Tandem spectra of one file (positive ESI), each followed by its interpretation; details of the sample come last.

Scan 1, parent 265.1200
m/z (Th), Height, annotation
81.070, 4, 
83.061, 5, C4H7N2+ loss of C9H10O4
84.045, 19, C4H6NO+ loss of C9H11NO3
85.029, 3, 
91.054, 17, C7H7+ loss of C6H10N2O4
93.070, 3, 
95.049, 2, 
95.086, 4, 
101.071, 3, C4H9N2O+ loss of C9H8O3
102.055, 2, C4H8NO2+ loss of C9H9NO2
107.086, 3, 
109.101, 2, 
120.996, 5, 
129.066, 13, C5H9N2O2+ loss of C8H8O2
130.050, 100, C5H8NO3+ loss of C8H9NO
131.054, 2, 
136.076, 16, C8H10NO+ loss of C5H7NO3
147.076, 11, C5H11N2O3+ loss of C8H6O
151.076, 6, 
162.113, 2, 
187.148, 3, 
223.097, 6, 
231.134, 3, 
247.133, 3, 
247.170, 3, 
Interpretation: Formula C13H16N2O4, ion [M+H]+. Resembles Phenylacetylglutamine (NC(=O)CCC(NC(=O)Cc1ccccc1)C(=O)O) but not peak for peak; possibly an isomer. (Organic acids and derivatives > Carboxylic acids and derivatives). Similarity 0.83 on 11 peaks. Observed at 3.2 min.

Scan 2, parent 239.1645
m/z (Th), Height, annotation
67.055, 43, C5H7+ loss of C9H16O3
69.070, 38, C5H9+ loss of C9H14O3
71.086, 30, C5H11+ loss of C9H12O3
79.055, 30, C6H7+ loss of C8H16O3
81.070, 46, C6H9+ loss of C8H14O3
87.044, 39, C4H7O2+ loss of C10H16O
89.060, 25, 
91.054, 27, C7H7+ loss of C7H16O3
93.070, 39, C7H9+ loss of C7H14O3
95.049, 26, C6H7O+ loss of C8H16O2
95.086, 65, C7H11+ loss of C7H12O3
97.065, 31, C6H9O+ loss of C8H14O2
99.081, 30, C6H11O+ loss of C8H12O2
105.070, 33, C8H9+ loss of C6H14O3
107.085, 30, C8H11+ loss of C6H12O3
109.065, 22, C7H9O+ loss of C7H14O2
109.101, 41, C8H13+ loss of C6H10O3
115.039, 22, C5H7O3+ loss of C9H16
119.086, 62, C9H11+ loss of C5H12O3
121.101, 24, C9H13+ loss of C5H10O3
123.081, 61, C8H11O+ loss of C6H12O2
133.101, 38, C10H13+ loss of C4H10O3
137.096, 30, C9H13O+ loss of C5H10O2
147.081, 22, 
151.076, 19, C9H11O2+ loss of C5H12O
161.133, 43, C12H17+ loss of C2H6O3
175.148, 51, C13H19+ loss of CH2O2 + H2O
178.078, 19, 
179.143, 35, C12H19O+ loss of C2H4O2
185.133, 28, C14H17+ loss of 3 H2O
193.102, 66, 
193.159, 39, C13H21O+ loss of CH2O2
194.119, 20, 
203.143, 43, C14H19O+ loss of 2 H2O
221.154, 88, C14H21O2+ loss of H2O
239.164, 100, C14H23O3+ precursor
Interpretation: Ion formula C14H23O3+; adduct and structure open. Observed at 3.3 min.

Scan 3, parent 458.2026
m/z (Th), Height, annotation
127.075, 3, 
151.076, 100, C9H11O2+
152.079, 4, 
203.107, 2, 
229.122, 5, C15H17O2+
247.133, 36, C15H19O3+
248.136, 3, 
265.143, 18, C15H21O4+ loss of C6H11NO6
Interpretation: Ion C21H32NO10+, likely [M+NH4]+ of C21H28O10; structure open. Likely class: Organooxygen compounds. Observed at 3.1 min.
Chance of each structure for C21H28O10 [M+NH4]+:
- gamma-CEHC glucuronide, Cc1c(OC2OC(C(=O)O)C(O)C(O)C2O)cc2c(c1C)OC(C)(CCC(=O)O)CC2, p=45%
- not listed, p=55%

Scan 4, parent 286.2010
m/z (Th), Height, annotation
60.081, 11, C3H10N+
85.029, 100, C4H5O2+
97.101, 5, C7H13+ loss of C8H15NO4
125.096, 3, 
144.102, 2, 
227.128, 12, C12H19O4+ loss of C3H9N
286.201, 37, C15H28NO4+ precursor
Interpretation: Ion formula C15H28NO4+; adduct and structure open. Likely class: Fatty Acyls. Observed at 2.9 min.

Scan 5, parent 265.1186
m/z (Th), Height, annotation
81.070, 3, 
83.061, 3, C4H7N2+ loss of C9H10O4
84.045, 19, C4H6NO+ loss of C9H11NO3
91.054, 17, C7H7+ benzyl/tropylium
93.070, 2, 
95.086, 3, 
101.071, 3, C4H9N2O+ loss of C9H8O3
102.055, 2, C4H8NO2+ loss of C9H9NO2
109.101, 2, 
122.097, 2, 
129.066, 12, C5H9N2O2+ loss of C8H8O2
130.050, 100, C5H8NO3+ from *C(CCC(N)=O)C(=O)O
136.076, 14, C8H10NO+ from *NC(=O)Cc1ccccc1
147.077, 11, C5H11N2O3+ from *NC(CCC(N)=O)C(=O)O
151.076, 3, 
247.169, 4, 
Interpretation: Neutral formula C13H16N2O4 ([M+H]+); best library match Phenylacetylglutamine, SMILES NC(=O)CCC(NC(=O)Cc1ccccc1)C(=O)O. No standard was run, so an isomer is possible. Class: Organic acids and derivatives > Carboxylic acids and derivatives. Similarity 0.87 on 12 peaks. Observed at 3.4 min.

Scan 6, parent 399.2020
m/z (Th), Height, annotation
57.070, 10, C4H9+
67.055, 16, C5H7+
71.086, 51, C5H11+
79.054, 20, C6H7+
81.070, 25, C6H9+
85.029, 14, C4H5O2+
85.101, 46, C6H13+
93.070, 36, C7H9+
95.086, 37, C7H11+
99.081, 69, C6H11O+
105.070, 10, C8H9+
107.086, 30, C8H11+
109.101, 20, C8H13+
113.096, 64, C7H13O+
119.086, 12, C9H11+
121.065, 10, C8H9O+
121.101, 36, C9H13+
123.081, 11, C8H11O+
131.086, 13, C10H11+
133.101, 10, C10H13+
135.081, 20, C9H11O+
135.117, 10, C10H15+
139.112, 49, C9H15O+
141.018, 18, C6H5O4+
145.101, 11, C11H13+
149.096, 24, C10H13O+
161.133, 10, C12H17+
163.148, 25, C12H19+
177.164, 14, C13H21+
181.086, 11, C10H13O3+
187.148, 28, C14H19+
195.174, 10, C13H23O+
205.123, 11, C13H17O2+ loss of C7H14O6
205.159, 71, C14H21O+ loss of C6H10O7
223.134, 23, 
223.169, 100, C14H23O2+ loss of C6H8O6
Interpretation: Ion formula C20H31O8+; adduct and structure open. Observed at 3.2 min.

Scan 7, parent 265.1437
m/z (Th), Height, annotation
84.045, 5, 
91.054, 4, 
129.066, 3, 
130.050, 25, 
136.076, 4, 
147.077, 3, 
151.076, 100, C9H11O2+ loss of C6H10O2
152.079, 4, 
165.055, 20, 
203.107, 3, C13H15O2+ loss of C2H6O2
205.086, 2, 
223.097, 5, 
229.122, 3, C15H17O2+ loss of 2 H2O
247.133, 8, C15H19O3+ loss of H2O
Interpretation: Level 3: C15H20O4 | [M+H]+ | Gamma-CEHC or isomer | Cc1c(O)cc2c(c1C)OC(C)(CCC(=O)O)CC2. Compound class: Benzopyrans. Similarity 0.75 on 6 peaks. May be an in-source fragment of scan 3. Observed at 3.1 min.

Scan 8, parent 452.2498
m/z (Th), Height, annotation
67.055, 12, C5H7+
69.070, 13, C5H9+
81.070, 24, C6H9+
87.044, 12, C4H7O2+
93.070, 21, C7H9+
95.086, 34, C7H11+
99.044, 10, C5H7O2+
101.060, 10, C5H9O2+
107.086, 16, C8H11+
109.101, 19, C8H13+
111.044, 9, C6H7O2+
113.060, 14, C6H9O2+
115.039, 17, C5H7O3+
119.086, 10, C9H11+
121.101, 53, C9H13+
123.081, 9, C8H11O+
127.075, 8, C7H11O2+
129.055, 17, C6H9O3+
131.086, 10, C10H11+
133.101, 11, C10H13+
135.081, 10, C9H11O+
135.117, 19, C10H15+
139.075, 9, C8H11O2+
141.018, 11, C6H5O4+
145.102, 8, C11H13+
149.096, 13, C10H13O+
153.091, 9, C9H13O2+
163.149, 19, C12H19+
177.164, 88, C13H21+
187.148, 51, C14H19+
205.159, 56, C14H21O+
223.170, 100, C14H23O2+
241.180, 64, C14H25O3+
259.191, 15, C14H27O4+ loss of C6H11NO6
277.141, 10, 
447.348, 8, 
Interpretation: Ion C20H38NO10+, likely [M+NH4]+ of C20H34O10; structure open. Observed at 3.4 min.

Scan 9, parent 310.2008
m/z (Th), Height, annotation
60.081, 7, C3H10N+
79.054, 3, 
81.070, 5, C6H9+
85.029, 100, C4H5O2+
86.032, 2, 
93.070, 6, C7H9+
103.039, 3, 
105.070, 4, C8H9+
107.086, 3, 
121.101, 10, C9H13+ loss of C8H15NO4
131.086, 4, C10H11+ loss of C7H17NO4
144.102, 3, 
149.096, 8, C10H13O+ loss of C7H15NO3
157.050, 6, C7H9O4+ loss of C10H19N
167.107, 12, C10H15O2+ loss of C7H13NO2
251.128, 13, C14H19O4+ loss of C3H9N
310.201, 47, C17H28NO4+ precursor
Interpretation: Lipid: CAR 10:3 (C17H27NO4, [M+H]+). Observed at 3.1 min.

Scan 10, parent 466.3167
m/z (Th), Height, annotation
76.040, 35, C2H6NO2+
81.070, 13, C6H9+
85.065, 8, C5H9O+
93.070, 7, C7H9+
95.086, 10, C7H11+
105.070, 6, C8H9+
107.086, 9, C8H11+
109.101, 8, C8H13+
121.101, 7, C9H13+
131.086, 6, C10H11+
133.101, 9, C10H13+
135.117, 8, C10H15+
145.102, 9, C11H13+
147.117, 11, C11H15+
148.004, 14, 
157.101, 7, C12H13+
158.082, 16, C7H12NO3+ from *C(C)CCC(=O)NCC(=O)O
159.117, 16, C12H15+
161.133, 11, C12H17+
171.117, 7, C13H15+
173.133, 6, 
185.133, 7, C14H17+
199.149, 13, C15H19+
209.133, 28, C16H17+
211.149, 13, C16H19+
213.164, 16, C16H21+
223.149, 7, C17H19+
227.144, 25, C16H19O+
227.179, 9, C17H23+
319.242, 42, C24H31+ loss of C2H13NO6
337.253, 73, C24H33O+ loss of C2H11NO5
338.257, 6, 
355.263, 6, C24H35O2+ loss of C2H9NO4
412.285, 100, C26H38NO3+ loss of 3 H2O
413.289, 11, 
430.296, 25, C26H40NO4+ loss of 2 H2O
Interpretation: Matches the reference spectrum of glycocholic acid. Formula C26H43NO6, ion [M+H]+, structure CC(CCC(=O)NCC(=O)O)C1CCC2C3C(O)CC4CC(O)CCC4(C)C3CC(O)C12C. Observed at 3.3 min.

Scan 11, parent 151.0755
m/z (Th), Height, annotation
67.055, 8, C5H7+ loss of C4H4O2
69.034, 2, 
79.054, 2, 
81.070, 13, C6H9+ loss of C3H2O2
91.054, 6, C7H7+ loss of C2H4O2
93.070, 4, 
95.049, 3, 
95.086, 17, C7H11+ loss of C2O2
105.070, 7, C8H9+ loss of CH2O2
107.049, 4, C7H7O+ loss of C2H4O
107.086, 3, 
109.065, 100, C7H9O+ loss of C2H2O
109.101, 2, 
110.068, 4, 
123.081, 30, C8H11O+ loss of CO
123.117, 9, 
133.101, 3, 
151.076, 85, C9H11O2+ precursor
Interpretation: Ion formula C9H11O2+; adduct and structure open. May be an in-source fragment. Observed at 3.1 min.

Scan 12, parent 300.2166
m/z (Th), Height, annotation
60.081, 7, C3H10N+
69.070, 4, C5H9+
73.029, 4, 
85.029, 100, C4H5O2+
99.044, 4, 
139.112, 12, C9H15O+ loss of C7H15NO3
144.102, 2, 
157.050, 3, 
157.123, 5, C9H17O2+ loss of C7H13NO2
241.144, 21, C13H21O4+ loss of C3H9N
300.217, 38, C16H30NO4+ precursor
Interpretation: Lipid: CAR 9:1 (C16H29NO4, [M+H]+). The chain is known only by its carbons and double bonds. Observed at 3.4 min.

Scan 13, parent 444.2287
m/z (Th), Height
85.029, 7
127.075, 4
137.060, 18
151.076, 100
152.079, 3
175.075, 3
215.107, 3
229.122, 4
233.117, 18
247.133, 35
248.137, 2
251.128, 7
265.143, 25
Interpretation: No annotation. Observed at 2.9 min.

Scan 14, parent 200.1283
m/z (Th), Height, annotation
55.055, 5, C4H7+ loss of C6H11NO3
55.935, 4, 
60.045, 6, C2H6NO+ loss of C8H12O2
67.055, 4, C5H7+ loss of C5H11NO3
69.034, 7, C4H5O+ loss of C6H13NO2
69.070, 6, C5H9+ loss of C5H9NO3
74.097, 9, C4H12N+ loss of C6H6O3
76.040, 5, C2H6NO2+ loss of C8H12O
79.055, 3, 
81.070, 5, C6H9+ loss of C4H9NO3
83.086, 3, 
86.097, 5, C5H12N+ loss of C5H6O3
91.054, 4, C7H7+ loss of C3H11NO3
93.070, 9, C7H9+ loss of C3H9NO3
95.086, 33, C7H11+ loss of C3H7NO3
97.101, 6, C7H13+ loss of C3H5NO3
105.070, 4, C8H9+ loss of C2H9NO3
107.086, 6, C8H11+ loss of C2H7NO3
109.101, 5, C8H13+ loss of C2H5NO3
112.112, 100, C7H14N+ loss of C3H4O3
119.086, 13, C9H11+ loss of CH7NO3
121.101, 4, C9H13+ loss of CH5NO3
123.081, 9, C8H11O+ loss of C2H7NO2
125.023, 4, 
128.951, 16, 
135.080, 6, C9H11O+ loss of CH7NO2
135.117, 4, 
135.945, 6, 
137.096, 18, C9H13O+ loss of CH5NO2
146.961, 13, 
153.955, 4, 
154.123, 22, C9H16NO+ loss of CH2O2
158.118, 32, C8H16NO2+ loss of C2H2O
158.961, 6, 
165.091, 5, C10H13O2+ loss of H2O + NH3
200.128, 5, C10H18NO3+ precursor
Interpretation: Ion formula C10H18NO3+; adduct and structure open. Likely class: Carboxylic acids and derivatives. Observed at 2.9 min.

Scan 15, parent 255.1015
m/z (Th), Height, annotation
67.055, 3, 
79.054, 3, 
81.070, 6, 
93.070, 6, C7H9+ loss of C9H6O3
95.049, 4, C6H7O+ loss of C10H8O2
95.086, 7, 
105.034, 68, C7H5O+ loss of C9H10O2
105.070, 3, 
107.086, 5, 
109.101, 4, 
117.070, 3, 
119.086, 3, 
121.065, 10, C8H9O+ loss of C8H6O2
121.101, 4, 
123.080, 3, 
131.049, 3, C9H7O+ loss of C7H8O2
131.086, 3, 
133.101, 3, 
135.081, 10, 
145.101, 3, 
149.133, 4, 
159.117, 5, 
173.133, 7, 
177.055, 11, C10H9O3+ loss of C6H6
177.128, 3, 
183.117, 3, 
191.143, 5, 
194.073, 5, 
195.102, 5, 
201.128, 9, 
209.096, 100, C15H13O+ loss of CH2O2
210.100, 6, 
219.138, 17, 
237.149, 7, 
237.184, 3, 
255.102, 16, C16H15O3+ precursor
Interpretation: [M+H]+ of C16H14O3. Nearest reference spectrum Ketoprofen, CC(C(=O)O)c1cccc(C(=O)c2ccccc2)c1; the fit is partial, so an isomer is as likely. (Benzene and substituted derivatives). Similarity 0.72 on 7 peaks. Observed at 3.1 min.

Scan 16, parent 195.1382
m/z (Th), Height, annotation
56.965, 10, 
67.055, 16, C5H7+ loss of C7H12O2
69.070, 11, C5H9+ loss of C7H10O2
79.055, 34, C6H7+ loss of C6H12O2
81.070, 31, C6H9+ loss of C6H10O2
91.054, 14, C7H7+ loss of C5H12O2
93.070, 76, C7H9+ loss of C5H10O2
95.086, 28, C7H11+ loss of C5H8O2
97.065, 8, C6H9O+ loss of C6H10O
107.049, 9, C7H7O+ loss of C5H12O
107.086, 42, C8H11+ loss of C4H8O2
113.964, 27, 
119.086, 9, C9H11+ loss of C3H8O2
121.029, 40, 
121.065, 16, C8H9O+ loss of C4H10O
121.101, 15, C9H13+ loss of C3H6O2
125.060, 11, C7H9O2+ loss of C5H10
131.086, 16, C10H11+ loss of C2H8O2
131.974, 15, 
133.101, 19, C10H13+ loss of C2H6O2
135.044, 20, 
135.081, 19, C9H11O+ loss of C3H8O
135.117, 100, C10H15+ loss of C2H4O2
138.066, 55, 
145.029, 9, 
149.060, 10, 
149.096, 20, C10H13O+ loss of C2H6O
149.133, 35, C11H17+ loss of CH2O2
150.008, 42, 
153.055, 19, 
159.117, 15, C12H15+ loss of 2 H2O
168.018, 17, 
177.055, 21, 
177.091, 27, 
177.127, 30, C12H17O+ loss of H2O
195.138, 18, C12H19O2+ precursor
Interpretation: Ion formula C12H19O2+; adduct and structure open. Observed at 3.1 min.

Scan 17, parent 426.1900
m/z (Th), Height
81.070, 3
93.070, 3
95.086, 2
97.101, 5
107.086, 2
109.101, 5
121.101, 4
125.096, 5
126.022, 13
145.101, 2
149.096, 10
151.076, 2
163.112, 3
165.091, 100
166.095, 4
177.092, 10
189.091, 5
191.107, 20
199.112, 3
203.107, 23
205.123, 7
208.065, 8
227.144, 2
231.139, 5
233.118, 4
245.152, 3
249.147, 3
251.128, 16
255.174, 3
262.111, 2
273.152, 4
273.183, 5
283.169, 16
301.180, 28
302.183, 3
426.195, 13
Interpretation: No annotation. Observed at 3.3 min.

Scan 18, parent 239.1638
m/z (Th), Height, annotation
67.055, 51, C5H7+ loss of C9H16O3
69.070, 48, C5H9+ loss of C9H14O3
71.086, 35, C5H11+ loss of C9H12O3
79.054, 28, C6H7+ loss of C8H16O3
81.070, 62, C6H9+ loss of C8H14O3
83.086, 33, C6H11+ loss of C8H12O3
85.029, 30, C4H5O2+ loss of C10H18O
89.060, 33, 
91.054, 43, C7H7+ loss of C7H16O3
93.070, 45, C7H9+ loss of C7H14O3
95.086, 89, C7H11+ loss of C7H12O3
97.065, 38, C6H9O+ loss of C8H14O2
99.081, 27, C6H11O+ loss of C8H12O2
105.070, 43, C8H9+ loss of C6H14O3
107.086, 37, C8H11+ loss of C6H12O3
109.065, 27, C7H9O+ loss of C7H14O2
109.101, 56, C8H13+ loss of C6H10O3
119.086, 78, C9H11+ loss of C5H12O3
121.065, 61, C8H9O+ loss of C6H14O2
121.101, 29, C9H13+ loss of C5H10O3
123.081, 57, C8H11O+ loss of C6H12O2
125.096, 38, C8H13O+ loss of C6H10O2
133.101, 58, C10H13+ loss of C4H10O3
135.117, 31, C10H15+ loss of C4H8O3
137.096, 45, C9H13O+ loss of C5H10O2
150.128, 47, 
161.133, 56, C12H17+ loss of C2H6O3
163.075, 31, 
175.149, 57, C13H19+ loss of CH2O2 + H2O
179.107, 55, C11H15O2+ loss of C3H8O
193.102, 68, 
193.159, 45, C13H21O+ loss of CH2O2
196.133, 78, 
203.143, 54, C14H19O+ loss of 2 H2O
221.154, 100, C14H21O2+ loss of H2O
239.164, 38, C14H23O3+ precursor
Interpretation: Ion formula C14H23O3+; adduct and structure open. Observed at 3.0 min.

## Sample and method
Sample origin: Homo sapiens
Mass spectrometer: Q Exactive
Study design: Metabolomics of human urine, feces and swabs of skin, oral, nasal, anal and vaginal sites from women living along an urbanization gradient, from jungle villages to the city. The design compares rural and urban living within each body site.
This injection: material: urine; clinical group: healthy; extract: methanol; method: C18 positive ESI, Q Exactive
Data set: Amerindians UrbanizationGradient
MassIVE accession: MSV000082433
